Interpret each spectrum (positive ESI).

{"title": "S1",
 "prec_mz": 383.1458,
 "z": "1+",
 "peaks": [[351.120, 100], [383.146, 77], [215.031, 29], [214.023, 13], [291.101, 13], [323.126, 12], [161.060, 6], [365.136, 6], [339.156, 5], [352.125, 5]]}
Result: Likely formula C20H24O6 ([M+Na]+, ion C20H24NaO6+). It comes off at 2.1 min.
Peak formulas, by exact mass: m/z 161.060 C10H9O2+; m/z 214.023 C10H7NaO4+•; m/z 215.031 C10H8NaO4+; m/z 291.101 C19H15O3+; m/z 339.156 C19H24NaO4+; m/z 351.120 C19H20NaO5+; m/z 365.136 C20H22NaO5+; m/z 383.146 precursor

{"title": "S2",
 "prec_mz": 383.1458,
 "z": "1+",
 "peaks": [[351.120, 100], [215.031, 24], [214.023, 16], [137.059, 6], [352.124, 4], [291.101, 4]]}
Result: Likely formula C20H24O6 ([M+Na]+, ion C20H24NaO6+). It comes off at 2.1 min.
Peak formulas, by exact mass: m/z 137.059 C8H9O2+; m/z 214.023 C10H7NaO4+•; m/z 215.031 C10H8NaO4+; m/z 291.101 C19H15O3+; m/z 351.120 C19H20NaO5+

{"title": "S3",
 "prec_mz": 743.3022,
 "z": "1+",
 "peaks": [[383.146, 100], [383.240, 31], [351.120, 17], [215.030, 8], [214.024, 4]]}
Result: Ion formula C40H48NaO12+; adduct and structure open. Likely class: Coumarins and derivatives. It comes off at 2.1 min.
Peak formulas, by exact mass: m/z 215.030 C10H8NaO4+

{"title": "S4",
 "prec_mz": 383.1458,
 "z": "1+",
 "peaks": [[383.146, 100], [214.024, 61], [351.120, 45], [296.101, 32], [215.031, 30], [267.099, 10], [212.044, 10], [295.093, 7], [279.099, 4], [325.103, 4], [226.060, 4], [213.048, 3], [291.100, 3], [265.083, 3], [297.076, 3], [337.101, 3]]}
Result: Likely formula C20H24O6 ([M+Na]+, ion C20H24NaO6+). Likely class: Coumarins and derivatives. It comes off at 2.1 min.
Peak formulas, by exact mass: m/z 212.044 C11H9NaO3+•; m/z 215.031 C10H8NaO4+; m/z 265.083 C15H14NaO3+; m/z 295.093 C16H16NaO4+; m/z 325.103 C17H18NaO5+; m/z 351.120 C19H20NaO5+; m/z 383.146 precursor

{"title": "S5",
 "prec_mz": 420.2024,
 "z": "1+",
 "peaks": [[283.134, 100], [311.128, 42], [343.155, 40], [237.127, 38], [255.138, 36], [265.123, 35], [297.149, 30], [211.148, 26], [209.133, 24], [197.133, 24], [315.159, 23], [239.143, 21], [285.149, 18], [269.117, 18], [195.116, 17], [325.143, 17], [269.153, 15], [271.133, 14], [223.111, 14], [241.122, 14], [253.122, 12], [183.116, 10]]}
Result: Likely formula C22H26O7 ([M+NH4]+, ion C22H30NO7+). It comes off at 2.3 min.
Peak formulas, by exact mass: m/z 183.116 C14H15+; m/z 195.116 C15H15+; m/z 197.133 C15H17+; m/z 209.133 C16H17+; m/z 211.148 C16H19+; m/z 223.111 C16H15O+; m/z 237.127 C17H17O+; m/z 239.143 C17H19O+; m/z 241.122 C16H17O2+; m/z 253.122 C17H17O2+; m/z 255.138 C17H19O2+; m/z 269.117 C17H17O3+; m/z 269.153 C18H21O2+; m/z 271.133 C17H19O3+; m/z 283.134 C18H19O3+; m/z 285.149 C18H21O3+; m/z 297.149 C19H21O3+; m/z 311.128 C19H19O4+; m/z 315.159 C19H23O4+; m/z 325.143 C20H21O4+; m/z 343.155 C20H23O5+
Possible structures for C22H26O7 [M+NH4]+ (probability): C=C1CC23CC1CCC2C12OC(=O)C(C)(C4OC4C1OC(C)=O)C2C3C(=O)OC: 0.08; C=CC1(C)CCC2C(C)(COC(C)=O)C3C=C4C=C(OC)OC(=O)C1C42OC3=O: 0.07; other: 0.85

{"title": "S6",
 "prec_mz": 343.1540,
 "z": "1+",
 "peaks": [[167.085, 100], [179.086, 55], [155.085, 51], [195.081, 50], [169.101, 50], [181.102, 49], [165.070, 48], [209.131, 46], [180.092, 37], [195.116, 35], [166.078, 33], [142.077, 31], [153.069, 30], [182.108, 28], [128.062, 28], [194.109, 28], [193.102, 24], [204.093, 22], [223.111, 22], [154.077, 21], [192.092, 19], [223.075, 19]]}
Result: Ion formula C20H23O5+; adduct and structure open. It comes off at 2.3 min.
Peak formulas, by exact mass: m/z 128.062 C10H8+•; m/z 142.077 C11H10+•; m/z 153.069 C12H9+; m/z 154.077 C12H10+•; m/z 155.085 C12H11+; m/z 165.070 C13H9+; m/z 166.078 C13H10+•; m/z 167.085 C13H11+; m/z 169.101 C13H13+; m/z 179.086 C14H11+; m/z 180.092 C14H12+•; m/z 181.102 C14H13+; m/z 182.108 C14H14+•; m/z 192.092 C15H12+•; m/z 193.102 C15H13+; m/z 194.109 C15H14+•; m/z 195.081 C14H11O+; m/z 195.116 C15H15+; m/z 204.093 C16H12+•; m/z 209.131 C16H17+; m/z 223.075 C15H11O2+; m/z 223.111 C16H15O+

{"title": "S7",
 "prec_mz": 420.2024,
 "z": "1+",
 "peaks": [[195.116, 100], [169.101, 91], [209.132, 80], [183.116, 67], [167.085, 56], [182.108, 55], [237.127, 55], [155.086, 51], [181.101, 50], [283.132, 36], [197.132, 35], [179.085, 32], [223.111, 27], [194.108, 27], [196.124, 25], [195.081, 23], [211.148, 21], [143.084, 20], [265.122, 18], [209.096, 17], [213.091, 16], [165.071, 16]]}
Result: Likely formula C22H26O7 ([M+NH4]+, ion C22H30NO7+). It comes off at 2.3 min.
Peak formulas, by exact mass: m/z 143.084 C11H11+; m/z 155.086 C12H11+; m/z 167.085 C13H11+; m/z 169.101 C13H13+; m/z 179.085 C14H11+; m/z 181.101 C14H13+; m/z 182.108 C14H14+•; m/z 183.116 C14H15+; m/z 194.108 C15H14+•; m/z 195.081 C14H11O+; m/z 195.116 C15H15+; m/z 196.124 C15H16+•; m/z 197.132 C15H17+; m/z 209.096 C15H13O+; m/z 209.132 C16H17+; m/z 211.148 C16H19+; m/z 213.091 C14H13O2+; m/z 223.111 C16H15O+; m/z 237.127 C17H17O+; m/z 283.132 C18H19O3+
Possible structures for C22H26O7 [M+NH4]+ (probability): C=C1CC23CC1CCC2C12OC(=O)C(C)(C4OC4C1OC(C)=O)C2C3C(=O)OC: 0.06; C=C1CC23CC1(OC(C)=O)CCC2C12CCC(=O)C(C)(C(=O)O1)C2C3C(=O)OC: 0.06; other: 0.88

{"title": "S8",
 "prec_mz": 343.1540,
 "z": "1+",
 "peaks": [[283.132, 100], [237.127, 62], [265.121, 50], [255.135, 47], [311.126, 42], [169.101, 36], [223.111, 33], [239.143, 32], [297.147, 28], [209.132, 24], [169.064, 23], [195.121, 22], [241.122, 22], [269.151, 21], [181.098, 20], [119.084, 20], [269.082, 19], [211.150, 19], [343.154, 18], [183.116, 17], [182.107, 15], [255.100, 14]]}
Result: Ion formula C20H23O5+; adduct and structure open. Possibly formed in the source. It comes off at 2.3 min.
Peak formulas, by exact mass: m/z 169.064 C12H9O+; m/z 169.101 C13H13+; m/z 182.107 C14H14+•; m/z 183.116 C14H15+; m/z 209.132 C16H17+; m/z 223.111 C16H15O+; m/z 237.127 C17H17O+; m/z 239.143 C17H19O+; m/z 241.122 C16H17O2+; m/z 255.100 C16H15O3+; m/z 265.121 C18H17O2+; m/z 269.082 C16H13O4+; m/z 269.151 C18H21O2+; m/z 283.132 C18H19O3+; m/z 297.147 C19H21O3+; m/z 311.126 C19H19O4+; m/z 343.154 precursor

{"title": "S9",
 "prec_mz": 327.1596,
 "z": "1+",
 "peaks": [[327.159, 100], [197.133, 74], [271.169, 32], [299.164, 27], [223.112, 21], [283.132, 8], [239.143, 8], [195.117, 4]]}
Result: Ion formula probably C20H23O4+. It comes off at 2.5 min.
Peak formulas, by exact mass: m/z 195.117 C15H15+; m/z 197.133 C15H17+; m/z 223.112 C16H15O+; m/z 239.143 C17H19O+; m/z 271.169 C18H23O2+; m/z 283.132 C18H19O3+; m/z 299.164 C19H23O3+; m/z 327.159 precursor

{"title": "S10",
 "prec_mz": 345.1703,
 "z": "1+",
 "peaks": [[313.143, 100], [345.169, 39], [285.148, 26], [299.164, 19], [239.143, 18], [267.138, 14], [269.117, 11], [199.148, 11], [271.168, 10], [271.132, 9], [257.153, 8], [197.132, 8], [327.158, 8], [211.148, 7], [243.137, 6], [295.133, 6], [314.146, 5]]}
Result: Ion formula probably C20H25O5+. It comes off at 2.6 min.
Peak formulas, by exact mass: m/z 197.132 C15H17+; m/z 199.148 C15H19+; m/z 211.148 C16H19+; m/z 239.143 C17H19O+; m/z 243.137 C16H19O2+; m/z 257.153 C17H21O2+; m/z 267.138 C18H19O2+; m/z 269.117 C17H17O3+; m/z 271.132 C17H19O3+; m/z 271.168 C18H23O2+; m/z 285.148 C18H21O3+; m/z 295.133 C19H19O3+; m/z 299.164 C19H23O3+; m/z 313.143 C19H21O4+; m/z 327.158 C20H23O4+; m/z 345.169 precursor

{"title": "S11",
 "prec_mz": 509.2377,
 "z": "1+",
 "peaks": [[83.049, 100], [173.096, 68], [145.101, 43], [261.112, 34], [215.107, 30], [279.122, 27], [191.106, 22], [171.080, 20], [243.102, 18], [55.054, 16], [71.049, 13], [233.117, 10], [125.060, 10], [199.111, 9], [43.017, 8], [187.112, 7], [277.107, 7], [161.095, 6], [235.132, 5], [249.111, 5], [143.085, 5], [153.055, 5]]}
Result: [M+H]+ of C26H36O10. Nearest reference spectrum Nortrilobolide, CC=C(C)C(=O)OC1CC2C(=C1C)C1OC(=O)C(C)(O)C1(O)C(OC(=O)CCC)CC2(C)OC(C)=O; the fit is partial, so an isomer is as likely. (Carboxylic acids and derivatives). It comes off at 2.6 min.
Peak formulas, by exact mass: m/z 83.049 C5H7O+; m/z 125.060 C7H9O2+; m/z 143.085 C11H11+; m/z 145.101 C11H13+; m/z 161.095 C11H13O+; m/z 171.080 C12H11O+; m/z 173.096 C12H13O+; m/z 187.112 C13H15O+; m/z 191.106 C12H15O2+; m/z 199.111 C14H15O+; m/z 215.107 C14H15O2+; m/z 233.117 C14H17O3+; m/z 235.132 C14H19O3+; m/z 243.102 C15H15O3+; m/z 261.112 C15H17O4+; m/z 279.122 C15H19O5+

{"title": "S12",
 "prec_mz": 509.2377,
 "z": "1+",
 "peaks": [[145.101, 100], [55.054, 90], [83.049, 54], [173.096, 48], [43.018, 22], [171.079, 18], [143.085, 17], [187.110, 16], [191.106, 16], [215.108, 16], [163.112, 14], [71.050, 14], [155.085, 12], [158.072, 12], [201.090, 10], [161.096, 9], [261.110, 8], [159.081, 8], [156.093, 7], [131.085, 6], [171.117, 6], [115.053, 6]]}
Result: Formula C26H36O10, ion [M+H]+. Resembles Nortrilobolide (C1(C)(O)C(=O)OC2C3=C(C)C(OC(=O)C(C)=CC)CC3C(C)(OC(C)=O)CC(OC(=O)CCC)C21O) but not peak for peak; possibly an isomer. Compound class: Organic acids and derivatives > Carboxylic acids and derivatives. It comes off at 2.6 min.
Peak formulas, by exact mass: m/z 83.049 C5H7O+; m/z 131.085 C10H11+; m/z 143.085 C11H11+; m/z 145.101 C11H13+; m/z 155.085 C12H11+; m/z 158.072 C11H10O+•; m/z 159.081 C11H11O+; m/z 161.096 C11H13O+; m/z 163.112 C11H15O+; m/z 171.079 C12H11O+; m/z 171.117 C13H15+; m/z 173.096 C12H13O+; m/z 187.110 C13H15O+; m/z 191.106 C12H15O2+; m/z 201.090 C13H13O2+; m/z 215.108 C14H15O2+; m/z 261.110 C15H17O4+

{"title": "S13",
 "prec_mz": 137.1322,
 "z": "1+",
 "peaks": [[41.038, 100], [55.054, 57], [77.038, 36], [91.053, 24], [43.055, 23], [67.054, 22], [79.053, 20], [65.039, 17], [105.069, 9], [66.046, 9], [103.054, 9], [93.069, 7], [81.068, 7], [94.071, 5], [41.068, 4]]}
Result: Ion formula C10H17+; adduct and structure open. It comes off at 2.8 min.
Peak formulas, by exact mass: m/z 41.038 C3H5+; m/z 43.055 C3H7+; m/z 55.054 C4H7+; m/z 65.039 C5H5+; m/z 67.054 C5H7+; m/z 79.053 C6H7+; m/z 93.069 C7H9+

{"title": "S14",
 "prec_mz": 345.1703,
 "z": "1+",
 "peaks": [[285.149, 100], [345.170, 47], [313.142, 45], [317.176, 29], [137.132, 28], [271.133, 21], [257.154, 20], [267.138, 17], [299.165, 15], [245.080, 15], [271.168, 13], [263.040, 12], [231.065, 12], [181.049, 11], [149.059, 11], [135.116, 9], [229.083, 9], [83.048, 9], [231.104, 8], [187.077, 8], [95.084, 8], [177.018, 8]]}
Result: Ion formula C20H25O5+; adduct and structure open. It comes off at 2.8 min.
Peak formulas, by exact mass: m/z 83.048 C5H7O+; m/z 95.084 C7H11+; m/z 135.116 C10H15+; m/z 137.132 C10H17+; m/z 149.059 C9H9O2+; m/z 177.018 C9H5O4+; m/z 181.049 C9H9O4+; m/z 231.065 C13H11O4+; m/z 245.080 C14H13O4+; m/z 257.154 C17H21O2+; m/z 267.138 C18H19O2+; m/z 271.133 C17H19O3+; m/z 271.168 C18H23O2+; m/z 285.149 C18H21O3+; m/z 299.165 C19H23O3+; m/z 313.142 C19H21O4+; m/z 317.176 C19H25O4+; m/z 345.170 precursor

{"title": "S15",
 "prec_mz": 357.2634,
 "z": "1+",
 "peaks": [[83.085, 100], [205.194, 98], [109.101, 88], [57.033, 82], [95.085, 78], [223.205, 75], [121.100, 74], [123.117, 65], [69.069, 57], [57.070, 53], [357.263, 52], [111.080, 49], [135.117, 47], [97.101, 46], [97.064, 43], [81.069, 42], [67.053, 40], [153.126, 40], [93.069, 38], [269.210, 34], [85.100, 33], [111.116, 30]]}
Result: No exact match. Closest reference: MG 16:1 ([M+H-H2O]+ 311.2581), shifted by +46.0055 (+CH2O2). Ion formula C20H37O5+. The scaffold is a hypothesis. It comes off at 2.9 min.
Peak formulas, by exact mass: m/z 57.033 C3H5O+; m/z 57.070 C4H9+; m/z 67.053 C5H7+; m/z 69.069 C5H9+; m/z 81.069 C6H9+; m/z 83.085 C6H11+; m/z 85.100 C6H13+; m/z 93.069 C7H9+; m/z 95.085 C7H11+; m/z 97.064 C6H9O+; m/z 97.101 C7H13+; m/z 109.101 C8H13+; m/z 111.080 C7H11O+; m/z 111.116 C8H15+; m/z 121.100 C9H13+; m/z 123.117 C9H15+; m/z 135.117 C10H15+; m/z 153.126 C10H17O+; m/z 357.263 precursor

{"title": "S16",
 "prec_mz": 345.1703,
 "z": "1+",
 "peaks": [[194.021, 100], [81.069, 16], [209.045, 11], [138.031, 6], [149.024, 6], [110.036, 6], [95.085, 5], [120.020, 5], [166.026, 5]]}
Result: Likely formula C20H24O5 ([M+H]+, ion C20H25O5+). Likely class: Prenol lipids. It comes off at 3.0 min.
Peak formulas, by exact mass: m/z 81.069 C6H9+; m/z 95.085 C7H11+; m/z 149.024 C8H5O3+; m/z 194.021 C9H6O5+•; m/z 209.045 C10H9O5+

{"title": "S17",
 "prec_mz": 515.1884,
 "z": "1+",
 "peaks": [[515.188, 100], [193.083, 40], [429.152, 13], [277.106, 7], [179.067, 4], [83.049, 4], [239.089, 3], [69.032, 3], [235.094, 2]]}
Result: Likely formula C25H32O10 ([M+Na]+, ion C25H32NaO10+). It comes off at 3.0 min.
Peak formulas, by exact mass: m/z 69.032 C4H5O+; m/z 83.049 C5H7O+; m/z 179.067 C8H12NaO3+; m/z 193.083 C9H14NaO3+; m/z 235.094 C11H16NaO4+; m/z 239.089 C10H16NaO5+; m/z 515.188 precursor

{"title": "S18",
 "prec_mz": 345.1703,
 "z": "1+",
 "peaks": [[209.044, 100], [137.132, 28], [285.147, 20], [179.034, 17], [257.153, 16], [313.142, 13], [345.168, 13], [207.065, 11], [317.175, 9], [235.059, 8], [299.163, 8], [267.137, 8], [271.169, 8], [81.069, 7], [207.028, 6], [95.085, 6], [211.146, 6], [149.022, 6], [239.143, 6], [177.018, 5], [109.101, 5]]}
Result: Ion formula C20H25O5+; adduct and structure open. It comes off at 3.0 min.
Peak formulas, by exact mass: m/z 81.069 C6H9+; m/z 95.085 C7H11+; m/z 109.101 C8H13+; m/z 137.132 C10H17+; m/z 149.022 C8H5O3+; m/z 177.018 C9H5O4+; m/z 179.034 C9H7O4+; m/z 207.028 C10H7O5+; m/z 207.065 C11H11O4+; m/z 209.044 C10H9O5+; m/z 211.146 C16H19+; m/z 235.059 C12H11O5+; m/z 239.143 C17H19O+; m/z 257.153 C17H21O2+; m/z 267.137 C18H19O2+; m/z 271.169 C18H23O2+; m/z 285.147 C18H21O3+; m/z 299.163 C19H23O3+; m/z 313.142 C19H21O4+; m/z 317.175 C19H25O4+; m/z 345.168 precursor

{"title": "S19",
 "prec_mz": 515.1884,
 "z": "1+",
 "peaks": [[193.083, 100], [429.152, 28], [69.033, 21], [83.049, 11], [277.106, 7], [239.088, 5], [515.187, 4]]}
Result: Likely formula C25H32O10 ([M+Na]+, ion C25H32NaO10+). It comes off at 3.0 min.
Peak formulas, by exact mass: m/z 69.033 C4H5O+; m/z 83.049 C5H7O+; m/z 193.083 C9H14NaO3+; m/z 239.088 C10H16NaO5+; m/z 277.106 C15H17O5+; m/z 515.187 precursor

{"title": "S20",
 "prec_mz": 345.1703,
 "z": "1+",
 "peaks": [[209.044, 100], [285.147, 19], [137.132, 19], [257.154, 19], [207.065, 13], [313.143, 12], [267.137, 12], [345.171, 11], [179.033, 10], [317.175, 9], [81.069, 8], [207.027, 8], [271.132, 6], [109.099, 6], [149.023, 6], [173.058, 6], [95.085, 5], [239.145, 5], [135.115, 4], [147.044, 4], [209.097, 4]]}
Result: Ion formula C20H25O5+; adduct and structure open. It comes off at 3.1 min.
Peak formulas, by exact mass: m/z 81.069 C6H9+; m/z 95.085 C7H11+; m/z 137.132 C10H17+; m/z 147.044 C9H7O2+; m/z 149.023 C8H5O3+; m/z 173.058 C11H9O2+; m/z 179.033 C9H7O4+; m/z 207.027 C10H7O5+; m/z 207.065 C11H11O4+; m/z 209.044 C10H9O5+; m/z 209.097 C15H13O+; m/z 257.154 C17H21O2+; m/z 267.137 C18H19O2+; m/z 271.132 C17H19O3+; m/z 285.147 C18H21O3+; m/z 313.143 C19H21O4+; m/z 317.175 C19H25O4+; m/z 345.171 precursor

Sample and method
Source: Thapsia garganica
Preparation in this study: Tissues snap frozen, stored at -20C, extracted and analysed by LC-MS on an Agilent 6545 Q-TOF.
Project: Thapsia Chemical Defense
